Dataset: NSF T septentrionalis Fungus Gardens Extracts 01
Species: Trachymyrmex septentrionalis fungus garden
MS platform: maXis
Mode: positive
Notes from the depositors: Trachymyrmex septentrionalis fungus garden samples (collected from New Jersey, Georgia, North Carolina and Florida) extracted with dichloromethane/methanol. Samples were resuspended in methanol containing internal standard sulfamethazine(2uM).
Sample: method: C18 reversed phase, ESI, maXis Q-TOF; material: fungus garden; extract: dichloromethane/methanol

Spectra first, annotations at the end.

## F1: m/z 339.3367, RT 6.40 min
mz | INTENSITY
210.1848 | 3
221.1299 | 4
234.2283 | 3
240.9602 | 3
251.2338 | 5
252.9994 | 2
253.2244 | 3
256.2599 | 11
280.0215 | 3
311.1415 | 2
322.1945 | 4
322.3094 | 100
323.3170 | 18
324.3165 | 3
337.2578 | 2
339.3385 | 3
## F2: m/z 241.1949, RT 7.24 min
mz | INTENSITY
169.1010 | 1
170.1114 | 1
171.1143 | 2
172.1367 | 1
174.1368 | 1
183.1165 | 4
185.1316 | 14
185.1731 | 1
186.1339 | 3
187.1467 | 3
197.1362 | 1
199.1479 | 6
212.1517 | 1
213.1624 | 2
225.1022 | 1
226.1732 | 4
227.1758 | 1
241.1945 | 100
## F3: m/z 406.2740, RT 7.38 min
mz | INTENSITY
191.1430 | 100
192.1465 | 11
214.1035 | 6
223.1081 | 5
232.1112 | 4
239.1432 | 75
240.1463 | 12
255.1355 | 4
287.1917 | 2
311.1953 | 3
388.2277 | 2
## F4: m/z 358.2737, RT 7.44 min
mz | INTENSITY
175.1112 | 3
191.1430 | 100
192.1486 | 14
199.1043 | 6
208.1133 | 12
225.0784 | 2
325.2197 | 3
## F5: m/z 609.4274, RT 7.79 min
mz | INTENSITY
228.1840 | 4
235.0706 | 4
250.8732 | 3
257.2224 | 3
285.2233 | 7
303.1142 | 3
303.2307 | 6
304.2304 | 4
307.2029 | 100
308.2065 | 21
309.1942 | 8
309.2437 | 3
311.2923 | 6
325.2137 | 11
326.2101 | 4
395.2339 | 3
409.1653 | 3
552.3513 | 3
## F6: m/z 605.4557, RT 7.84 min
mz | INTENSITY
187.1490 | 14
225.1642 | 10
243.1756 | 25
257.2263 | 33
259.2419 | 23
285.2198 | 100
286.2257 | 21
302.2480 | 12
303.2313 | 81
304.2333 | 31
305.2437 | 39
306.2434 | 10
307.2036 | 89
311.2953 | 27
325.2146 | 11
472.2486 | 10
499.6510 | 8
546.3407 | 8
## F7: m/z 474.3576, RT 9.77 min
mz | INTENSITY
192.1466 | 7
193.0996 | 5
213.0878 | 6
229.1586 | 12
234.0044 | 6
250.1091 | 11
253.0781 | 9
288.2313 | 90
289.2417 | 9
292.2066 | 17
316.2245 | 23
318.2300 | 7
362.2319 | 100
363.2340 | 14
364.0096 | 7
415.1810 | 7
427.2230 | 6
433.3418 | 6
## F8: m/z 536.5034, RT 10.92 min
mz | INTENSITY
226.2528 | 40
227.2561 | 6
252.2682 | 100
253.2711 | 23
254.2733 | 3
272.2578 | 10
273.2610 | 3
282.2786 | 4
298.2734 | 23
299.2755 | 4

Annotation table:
F1 (339.3367): C21H43N2O+; most likely C21H42N2O as [M+H]+. No structure assigned.
Annotated peaks: 339.3385 C21H43N2O+ (precursor) | 322.3094 C21H40NO+ loss of NH3
F2 (241.1949): Ion formula C18H25+; adduct and structure open.
Annotated peaks: 241.1945 C18H25+ (precursor) | 199.1479 C15H19+ loss of C3H6 | 185.1316 C14H17+ loss of C4H8 | 183.1165 C14H15+ loss of C4H10 | 169.1010 C13H13+ loss of C5H12
F3 (406.2740): C27H36NO2+; most likely C27H32O2 as [M+NH4]+. No structure assigned. Likely class: Benzene and substituted derivatives.
Annotated peaks: 239.1432 C17H19O+ | 191.1430 C13H19O+
F4 (358.2737): C23H36NO2+; most likely C23H32O2 as [M+NH4]+. No structure assigned. Likely class: Benzene and substituted derivatives.
Annotated peaks: 191.1430 C13H19O+
Ranked candidates for C23H32O2 [M+NH4]+: CC(C)(C)c1cc(C(C)(C)c2ccc(O)c(C(C)(C)C)c2)ccc1O (9%) | Cc1cc(O)c(C(C)C)cc1C(C)(C)c1cc(C(C)C)c(O)cc1C (4%) | something else (87%)
F5 (609.4274): Ion formula C40H58NaO3+; adduct and structure open. Another ion of the same compound would help confirm this.
Annotated peaks: 325.2137 C20H30NaO2+ | 307.2029 C20H28NaO+ | 303.2307 C20H31O2+
F6 (605.4557): Ion formula C40H61O4+; adduct and structure open.
Annotated peaks: 325.2146 C22H29O2+ | 311.2953 C20H39O2+ | 303.2313 C20H31O2+ | 285.2198 C20H29O+ | 259.2419 C19H31+ | 257.2263 C19H29+ | 225.1642 C17H21+
F7 (474.3576): Ion formula C29H48NO4+; adduct and structure open. Likely class: Quinolines and derivatives.
Annotated peaks: 362.2319 C21H32NO4+ | 288.2313 C19H30NO+ | 229.1586 C16H21O+
F8 (536.5034): Ion formula C34H66NO3+; adduct and structure open.
Annotated peaks: 298.2734 C18H36NO2+ | 272.2578 C16H34NO2+ | 252.2682 C17H34N+ | 226.2528 C15H32N+
Ranked candidates for C34H65NO3 [M+H]+: 2-(hexadecanoylamino)octadec-4-enoic acid, CCCCCCCCCCCCCC=CCC(NC(=O)CCCCCCCCCCCCCCC)C(=O)O (28%) | N-[(1E,3E)-1,2-dihydroxyoctadeca-1,3-dienyl]hexadecanamide, CCCCCCCCCCCCCCC=CC(O)=C(O)NC(=O)CCCCCCCCCCCCCCC (4%) | CCCCCCCCC=CCCCCCCCC(=O)NC(CCCCCCCCCCCCCC)C(=O)O (in silico) (3%) | something else (65%)
